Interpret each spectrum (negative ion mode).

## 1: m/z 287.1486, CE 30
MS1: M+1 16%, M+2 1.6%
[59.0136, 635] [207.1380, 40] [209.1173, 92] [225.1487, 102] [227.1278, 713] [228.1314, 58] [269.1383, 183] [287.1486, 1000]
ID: Ion formula C14H23O6-; adduct and structure open. Estimated probability 1.00. RT 191 s.
Annotated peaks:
m/z 59.0136 C2H3O2-
m/z 207.1380 C13H19O2- loss of CH4O4
m/z 209.1173 C12H17O3- loss of C2H6O3
m/z 225.1487 C13H21O3- loss of CH2O3
m/z 227.1278 C12H19O4- loss of C2H4O2
m/z 269.1383 C14H21O5- loss of H2O
m/z 287.1486 C14H23O6- precursor

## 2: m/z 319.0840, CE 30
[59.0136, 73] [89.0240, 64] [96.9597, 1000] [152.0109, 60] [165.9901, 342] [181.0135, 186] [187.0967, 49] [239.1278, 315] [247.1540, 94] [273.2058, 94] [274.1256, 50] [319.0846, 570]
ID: Ion C13H19O7S-, likely [M-H]- of C13H20O7S; structure open. Estimated probability 0.94. RT 192 s.
Annotated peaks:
m/z 59.0136 C2H3O2-
m/z 89.0240 C3H5O3-
m/z 96.9597 HO4S-
m/z 181.0135 C8H5O5-
m/z 187.0967 C9H15O4-
m/z 239.1278 C13H19O4- loss of SO3
m/z 319.0846 C13H19O7S- precursor

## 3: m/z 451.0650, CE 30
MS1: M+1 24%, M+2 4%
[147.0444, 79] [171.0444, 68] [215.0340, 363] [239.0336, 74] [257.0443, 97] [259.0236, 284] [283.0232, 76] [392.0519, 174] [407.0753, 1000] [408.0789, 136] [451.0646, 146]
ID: Ion C23H15O10-, likely [M-H]- of C23H16O10; structure open. Estimated probability 1.00. RT 191 s.
Annotated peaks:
m/z 147.0444 C9H7O2-
m/z 171.0444 C11H7O2-
m/z 215.0340 C12H7O4-
m/z 257.0443 C14H9O5-
m/z 259.0236 C13H7O6-
m/z 392.0519 C21H12O8-•
m/z 407.0753 C22H15O8- loss of CO2
m/z 451.0646 C23H15O10- precursor

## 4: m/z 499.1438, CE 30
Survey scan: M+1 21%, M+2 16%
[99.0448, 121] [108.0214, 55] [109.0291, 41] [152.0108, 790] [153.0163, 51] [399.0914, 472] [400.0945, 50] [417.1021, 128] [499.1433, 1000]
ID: Ion C22H27O13-, likely [M-H]- of C22H28O13; structure open. Class: Organooxygen compounds. Estimated probability 0.98. RT 189 s.
Annotated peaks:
m/z 99.0448 C5H7O2-
m/z 109.0291 C6H5O2-
m/z 152.0108 C7H4O4-•
m/z 399.0914 C17H19O11-
m/z 417.1021 C17H21O12- loss of C5H6O
m/z 499.1433 C22H27O13- precursor
Possible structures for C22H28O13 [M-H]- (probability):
CC=C(C)C(=O)OCC1(O)COC(OC2C(Oc3ccc(O)c(C(=O)O)c3)OCC(O)C2O)C1O (in silico), p=8%
CC(C)=CC(=O)OCC1(O)COC(OC2C(Oc3ccc(O)c(C(=O)O)c3)OCC(O)C2O)C1O (in silico), p=4%
not listed, p=88%

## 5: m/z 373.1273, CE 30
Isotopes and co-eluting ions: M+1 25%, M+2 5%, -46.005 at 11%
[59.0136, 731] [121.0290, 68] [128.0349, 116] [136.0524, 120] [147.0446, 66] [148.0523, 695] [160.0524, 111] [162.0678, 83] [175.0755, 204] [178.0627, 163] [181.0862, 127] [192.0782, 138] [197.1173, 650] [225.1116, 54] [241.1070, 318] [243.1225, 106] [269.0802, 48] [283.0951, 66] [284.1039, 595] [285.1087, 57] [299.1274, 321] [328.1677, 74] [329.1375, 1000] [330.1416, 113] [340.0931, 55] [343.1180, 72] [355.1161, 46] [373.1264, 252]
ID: Ion formula C20H21O7-; adduct and structure open. Estimated probability 1.00. RT 192 s.
Annotated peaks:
m/z 59.0136 C2H3O2-
m/z 121.0290 C7H5O2-
m/z 136.0524 C8H8O2-•
m/z 147.0446 C9H7O2-
m/z 148.0523 C9H8O2-•
m/z 160.0524 C10H8O2-•
m/z 175.0755 C11H11O2-
m/z 178.0627 C10H10O3-•
m/z 181.0862 C10H13O3-
m/z 192.0782 C11H12O3-•
m/z 225.1116 C12H17O4-
m/z 241.1070 C12H17O5-
m/z 269.0802 C16H13O4-
m/z 284.1039 C17H16O4-•
m/z 299.1274 C18H19O4- loss of C2H2O3
m/z 329.1375 C19H21O5- loss of CO2
m/z 343.1180 C19H19O6- loss of CH2O
m/z 373.1264 C20H21O7- precursor

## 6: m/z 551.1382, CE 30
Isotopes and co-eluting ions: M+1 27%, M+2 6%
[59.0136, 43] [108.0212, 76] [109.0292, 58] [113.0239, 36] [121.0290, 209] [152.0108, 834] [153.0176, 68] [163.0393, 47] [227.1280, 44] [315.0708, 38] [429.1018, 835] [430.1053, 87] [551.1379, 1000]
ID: Ion formula C25H27O14-; adduct and structure open. Estimated probability 1.00. RT 189 s.
Annotated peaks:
m/z 59.0136 C2H3O2-
m/z 109.0292 C6H5O2-
m/z 113.0239 C5H5O3-
m/z 121.0290 C7H5O2-
m/z 152.0108 C7H4O4-•
m/z 163.0393 C9H7O3-
m/z 227.1280 C12H19O4-
m/z 315.0708 C13H15O9-
m/z 429.1018 C18H21O12-
m/z 551.1379 C25H27O14- precursor

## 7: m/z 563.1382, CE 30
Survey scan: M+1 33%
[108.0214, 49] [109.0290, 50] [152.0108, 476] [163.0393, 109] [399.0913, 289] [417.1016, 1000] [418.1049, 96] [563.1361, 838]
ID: Ion C26H27O14-, likely [M-H]- of C26H28O14; structure open. Class: Organooxygen compounds. Estimated probability 1.00. RT 191 s.
Annotated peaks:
m/z 109.0290 C6H5O2-
m/z 152.0108 C7H4O4-•
m/z 163.0393 C9H7O3-
m/z 399.0913 C17H19O11-
m/z 417.1016 C17H21O12-
m/z 563.1361 C26H27O14- precursor
Possible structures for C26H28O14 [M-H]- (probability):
O=C(C=Cc1ccc(O)cc1)OCC1(O)COC(OC2C(Oc3ccc(O)c(C(=O)O)c3)OCC(O)C2O)C1O (in silico), p=19%
O=C(C=Cc1ccc(O)cc1)OC1(CO)COC(OC2C(Oc3ccc(O)c(C(=O)O)c3)OCC(O)C2O)C1O (in silico), p=3%
not listed, p=78%

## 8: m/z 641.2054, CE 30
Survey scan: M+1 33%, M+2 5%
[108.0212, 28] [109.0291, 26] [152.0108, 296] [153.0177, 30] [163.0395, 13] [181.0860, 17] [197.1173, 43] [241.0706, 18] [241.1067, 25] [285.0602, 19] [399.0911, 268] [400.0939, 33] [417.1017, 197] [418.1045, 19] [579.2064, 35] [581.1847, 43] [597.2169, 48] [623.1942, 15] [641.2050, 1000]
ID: Ion formula C29H37O16-; adduct and structure open. Estimated probability 0.99. RT 193 s.
Annotated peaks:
m/z 109.0291 C6H5O2-
m/z 152.0108 C7H4O4-•
m/z 153.0177 C7H5O4-
m/z 163.0395 C9H7O3-
m/z 181.0860 C10H13O3-
m/z 197.1173 C11H17O3-
m/z 241.0706 C11H13O6-
m/z 241.1067 C12H17O5-
m/z 285.0602 C12H13O8-
m/z 399.0911 C17H19O11-
m/z 417.1017 C17H21O12-
m/z 579.2064 C28H35O13- loss of CH2O3
m/z 581.1847 C27H33O14- loss of C2H4O2
m/z 597.2169 C28H37O14- loss of CO2
m/z 623.1942 C29H35O15- loss of H2O
m/z 641.2050 C29H37O16- precursor

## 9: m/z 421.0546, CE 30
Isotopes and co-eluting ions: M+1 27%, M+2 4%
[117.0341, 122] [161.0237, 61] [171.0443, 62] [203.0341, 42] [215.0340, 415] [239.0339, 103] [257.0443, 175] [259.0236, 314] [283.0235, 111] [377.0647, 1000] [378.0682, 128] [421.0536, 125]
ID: Ion C22H13O9-, likely [M-H]- of C22H14O9; structure open. Class: Flavonoids. Estimated probability 1.00. RT 193 s.
Annotated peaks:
m/z 117.0341 C8H5O-
m/z 161.0237 C9H5O3-
m/z 171.0443 C11H7O2-
m/z 203.0341 C11H7O4-
m/z 215.0340 C12H7O4-
m/z 257.0443 C14H9O5-
m/z 259.0236 C13H7O6-
m/z 377.0647 C21H13O7- loss of CO2
m/z 421.0536 C22H13O9- precursor

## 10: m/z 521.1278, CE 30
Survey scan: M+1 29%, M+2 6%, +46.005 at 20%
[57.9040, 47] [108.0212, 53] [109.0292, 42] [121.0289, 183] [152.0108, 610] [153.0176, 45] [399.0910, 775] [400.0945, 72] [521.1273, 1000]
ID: Ion formula C24H25O13-; adduct and structure open. Estimated probability 0.99. RT 192 s.
Annotated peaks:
m/z 109.0292 C6H5O2-
m/z 121.0289 C7H5O2-
m/z 152.0108 C7H4O4-•
m/z 399.0910 C17H19O11-
m/z 521.1273 C24H25O13- precursor

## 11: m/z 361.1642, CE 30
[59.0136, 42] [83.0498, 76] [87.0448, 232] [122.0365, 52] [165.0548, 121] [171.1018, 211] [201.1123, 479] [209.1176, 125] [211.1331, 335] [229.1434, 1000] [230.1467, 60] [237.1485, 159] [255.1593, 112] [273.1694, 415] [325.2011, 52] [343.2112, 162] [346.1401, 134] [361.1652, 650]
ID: Secoisolariciresinol, COc1cc(CC(CO)C(CO)Cc2ccc(O)c(OC)c2)ccc1O or a close isomer (C20H26O6, [M-H]-). Estimated probability 0.95. RT 190 s.
Annotated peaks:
m/z 59.0136 C2H3O2-
m/z 83.0498 C5H7O-
m/z 87.0448 C4H7O2-
m/z 165.0548 C9H9O3-
m/z 171.1018 C9H15O3-
m/z 201.1123 C10H17O4-
m/z 209.1176 C12H17O3-
m/z 211.1331 C12H19O3-
m/z 229.1434 C12H21O4-
m/z 237.1485 C14H21O3-
m/z 346.1401 C19H22O6-•
m/z 361.1652 C20H25O6- precursor
Possible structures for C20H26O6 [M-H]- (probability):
Secoisolariciresinol, COc1cc(CC(CO)C(CO)Cc2ccc(O)c(OC)c2)ccc1O, p=26%
not listed, p=74%

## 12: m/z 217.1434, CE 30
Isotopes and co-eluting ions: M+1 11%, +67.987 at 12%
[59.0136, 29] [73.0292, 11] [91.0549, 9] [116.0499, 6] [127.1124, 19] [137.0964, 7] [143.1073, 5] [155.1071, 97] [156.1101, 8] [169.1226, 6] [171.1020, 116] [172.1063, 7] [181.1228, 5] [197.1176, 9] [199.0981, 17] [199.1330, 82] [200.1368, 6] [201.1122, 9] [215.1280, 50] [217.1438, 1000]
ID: Ion C11H21O4-, likely [M-H]- of C11H22O4; structure open. Estimated probability 0.98. RT 191 s.
Annotated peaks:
m/z 59.0136 C2H3O2-
m/z 73.0292 C3H5O2-
m/z 91.0549 C7H7-
m/z 127.1124 C8H15O- loss of C3H6O3
m/z 137.0964 C9H13O- loss of C2H8O3
m/z 143.1073 C8H15O2- loss of C3H6O2
m/z 155.1071 C9H15O2- loss of C2H6O2
m/z 169.1226 C10H17O2- loss of CH4O2
m/z 171.1020 C9H15O3- loss of C2H6O
m/z 181.1228 C11H17O2- loss of 2 H2O
m/z 199.1330 C11H19O3- loss of H2O
m/z 201.1122 C10H17O4- loss of CH4
m/z 217.1438 C11H21O4- precursor
Possible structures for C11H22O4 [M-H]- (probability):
9,10-dihydroxyundecanoic acid, CC(O)C(O)CCCCCCCC(=O)O (in silico), p=9%
CC(O)CC(O)CCCCCCC(=O)O (in silico), p=3%
not listed, p=88%

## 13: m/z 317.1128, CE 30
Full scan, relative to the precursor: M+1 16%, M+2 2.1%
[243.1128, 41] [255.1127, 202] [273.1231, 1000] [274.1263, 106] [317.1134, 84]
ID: Ion C16H17N2O5-, likely [M-H]- of C16H18N2O5; structure open. Estimated probability 0.96. RT 189 s.
Annotated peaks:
m/z 243.1128 C14H15N2O2- loss of C2H2O3
m/z 255.1127 C15H15N2O2- loss of CH2O3
m/z 273.1231 C15H17N2O3- loss of CO2
m/z 317.1134 C16H17N2O5- precursor

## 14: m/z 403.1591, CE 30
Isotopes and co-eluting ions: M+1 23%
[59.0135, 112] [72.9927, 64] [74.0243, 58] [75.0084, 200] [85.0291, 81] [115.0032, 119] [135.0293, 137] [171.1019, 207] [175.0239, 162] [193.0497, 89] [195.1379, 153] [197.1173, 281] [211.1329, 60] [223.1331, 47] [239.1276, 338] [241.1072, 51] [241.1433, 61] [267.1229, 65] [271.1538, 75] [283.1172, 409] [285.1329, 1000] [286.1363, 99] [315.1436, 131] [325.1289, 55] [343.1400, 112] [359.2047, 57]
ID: Ion formula C18H27O10-; adduct and structure open. Estimated probability 0.99. RT 191 s.
Annotated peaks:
m/z 59.0135 C2H3O2-
m/z 72.9927 C2HO3-
m/z 75.0084 C2H3O3-
m/z 85.0291 C4H5O2-
m/z 115.0032 C4H3O4-
m/z 135.0293 C4H7O5-
m/z 171.1019 C9H15O3-
m/z 175.0239 C6H7O6-
m/z 193.0497 C10H9O4-
m/z 195.1379 C12H19O2-
m/z 197.1173 C11H17O3-
m/z 211.1329 C12H19O3-
m/z 223.1331 C13H19O3-
m/z 239.1276 C13H19O4-
m/z 241.1072 C12H17O5-
m/z 241.1433 C13H21O4-
m/z 267.1229 C14H19O5-
m/z 271.1538 C14H23O5-
m/z 283.1172 C14H19O6-
m/z 285.1329 C14H21O6-
m/z 315.1436 C15H23O7- loss of C3H4O3

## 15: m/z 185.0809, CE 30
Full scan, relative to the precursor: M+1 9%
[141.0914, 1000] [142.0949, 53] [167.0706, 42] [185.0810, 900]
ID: Ion C9H13O4-, likely [M-H]- of C9H14O4; structure open. Estimated probability 0.99. RT 191 s.
Annotated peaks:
m/z 141.0914 C8H13O2- loss of CO2
m/z 167.0706 C9H11O3- loss of H2O
m/z 185.0810 C9H13O4- precursor
Possible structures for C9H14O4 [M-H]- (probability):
1,1-Cyclopentanediacetic acid, O=C(O)CC1(CC(=O)O)CCCC1, p=16%
2-[3-(carboxymethyl)cyclopentyl]acetic acid, O=C(O)CC1CCC(CC(=O)O)C1, p=3%
not listed, p=81%

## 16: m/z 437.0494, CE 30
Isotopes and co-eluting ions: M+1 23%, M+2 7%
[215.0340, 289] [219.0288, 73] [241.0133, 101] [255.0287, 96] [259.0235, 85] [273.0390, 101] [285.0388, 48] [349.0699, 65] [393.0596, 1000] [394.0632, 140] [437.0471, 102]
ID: Ion C22H13O10-, likely [M-H]- of C22H14O10; structure open. Estimated probability 0.99. RT 191 s.
Annotated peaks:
m/z 215.0340 C12H7O4-
m/z 219.0288 C11H7O5-
m/z 259.0235 C13H7O6-
m/z 273.0390 C14H9O6-
m/z 285.0388 C15H9O6-
m/z 349.0699 C20H13O6- loss of C2O4
m/z 393.0596 C21H13O8- loss of CO2
m/z 437.0471 C22H13O10- precursor

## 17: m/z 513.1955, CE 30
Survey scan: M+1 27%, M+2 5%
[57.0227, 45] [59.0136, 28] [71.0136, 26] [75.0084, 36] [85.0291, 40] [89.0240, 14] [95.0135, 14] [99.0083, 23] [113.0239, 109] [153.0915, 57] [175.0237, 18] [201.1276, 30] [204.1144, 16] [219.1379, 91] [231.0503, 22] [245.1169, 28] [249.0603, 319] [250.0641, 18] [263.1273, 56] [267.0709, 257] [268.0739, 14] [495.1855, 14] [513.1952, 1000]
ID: Ion C24H33O12-, likely [M-H]- of C24H34O12; structure open. Estimated probability 0.99. RT 190 s.
Annotated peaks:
m/z 59.0136 C2H3O2-
m/z 71.0136 C3H3O2-
m/z 75.0084 C2H3O3-
m/z 85.0291 C4H5O2-
m/z 89.0240 C3H5O3-
m/z 95.0135 C5H3O2-
m/z 99.0083 C4H3O3-
m/z 113.0239 C5H5O3-
m/z 153.0915 C9H13O2-
m/z 175.0237 C6H7O6-
m/z 201.1276 C14H17O-
m/z 219.1379 C14H19O2-
m/z 231.0503 C9H11O7-
m/z 245.1169 C15H17O3-
m/z 249.0603 C9H13O8-
m/z 263.1273 C15H19O4-
m/z 267.0709 C9H15O9-
m/z 495.1855 C24H31O11- loss of H2O
m/z 513.1952 C24H33O12- precursor
Possible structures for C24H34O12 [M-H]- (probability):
CC(C=CC1(O)C(C)=CC(=O)CC1(C)C)=CC(=O)OCC(O)COC1OC(C(=O)O)C(O)C(O)C1O (in silico), p=7%
CC(C=CC1(O)C(C)=CC(=O)CC1(C)C)=CC(=O)OCC(CO)OC1OC(C(=O)O)C(O)C(O)C1O (in silico), p=5%
not listed, p=88%

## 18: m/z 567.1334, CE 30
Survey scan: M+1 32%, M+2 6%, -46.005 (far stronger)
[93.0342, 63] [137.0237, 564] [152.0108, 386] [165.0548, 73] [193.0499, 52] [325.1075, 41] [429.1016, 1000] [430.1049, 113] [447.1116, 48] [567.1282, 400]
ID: Ion formula C25H27O15-; adduct and structure open. Estimated probability 1.00. RT 193 s.
Annotated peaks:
m/z 93.0342 C6H5O-
m/z 137.0237 C7H5O3-
m/z 152.0108 C7H4O4-•
m/z 165.0548 C9H9O3-
m/z 193.0499 C10H9O4-
m/z 325.1075 C19H17O5-
m/z 429.1016 C18H21O12-
m/z 447.1116 C18H23O13-
m/z 567.1282 C25H27O15- precursor

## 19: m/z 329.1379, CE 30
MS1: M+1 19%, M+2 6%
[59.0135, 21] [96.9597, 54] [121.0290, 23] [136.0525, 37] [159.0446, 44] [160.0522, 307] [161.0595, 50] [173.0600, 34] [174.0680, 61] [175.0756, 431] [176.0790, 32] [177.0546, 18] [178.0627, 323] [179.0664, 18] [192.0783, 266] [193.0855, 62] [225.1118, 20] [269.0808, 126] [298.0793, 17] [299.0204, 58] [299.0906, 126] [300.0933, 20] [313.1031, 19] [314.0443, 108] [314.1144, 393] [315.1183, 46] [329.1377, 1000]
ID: Ion formula C19H21O5-; adduct and structure open. Estimated probability 1.00. RT 190 s.
Annotated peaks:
m/z 59.0135 C2H3O2-
m/z 121.0290 C7H5O2-
m/z 159.0446 C10H7O2-
m/z 160.0522 C10H8O2-•
m/z 161.0595 C10H9O2-
m/z 173.0600 C11H9O2-
m/z 174.0680 C11H10O2-•
m/z 175.0756 C11H11O2-
m/z 177.0546 C10H9O3-
m/z 178.0627 C10H10O3-•
m/z 192.0783 C11H12O3-•
m/z 193.0855 C11H13O3-
m/z 225.1118 C12H17O4-
m/z 269.0808 C16H13O4- loss of C3H8O
m/z 299.0906 C17H15O5- loss of C2H6
m/z 314.1144 C18H18O5-•
m/z 329.1377 C19H21O5- precursor

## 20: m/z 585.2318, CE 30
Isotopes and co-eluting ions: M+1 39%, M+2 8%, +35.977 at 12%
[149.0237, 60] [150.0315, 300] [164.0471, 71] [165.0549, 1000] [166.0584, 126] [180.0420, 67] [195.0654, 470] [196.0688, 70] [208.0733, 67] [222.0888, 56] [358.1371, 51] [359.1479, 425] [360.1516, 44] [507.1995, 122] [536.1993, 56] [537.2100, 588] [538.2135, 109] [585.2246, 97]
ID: Ion C31H37O11-, likely [M-H]- of C31H38O11; structure open. Estimated probability 0.99. RT 192 s.
Annotated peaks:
m/z 149.0237 C8H5O3-
m/z 150.0315 C8H6O3-•
m/z 165.0549 C9H9O3-
m/z 195.0654 C10H11O4-
m/z 359.1479 C20H23O6-
m/z 507.1995 C29H31O8- loss of C2H6O3
m/z 537.2100 C30H33O9- loss of CH4O2
m/z 585.2246 C31H37O11- precursor

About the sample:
Sample origin: Medicago sativa (alfalfa silage)
Acquired on: Thermo Orbitrap Exploris 120
Run details: treatment: no inoculation (water spray control); method: negative mode; material: alfalfa silage; chromatography: Reversed phase; Phenomenex Kinetex HILIC (50 x 2.1 mm, 2.6 μm); sample source: CK Silage; factor: No inoculation
Project: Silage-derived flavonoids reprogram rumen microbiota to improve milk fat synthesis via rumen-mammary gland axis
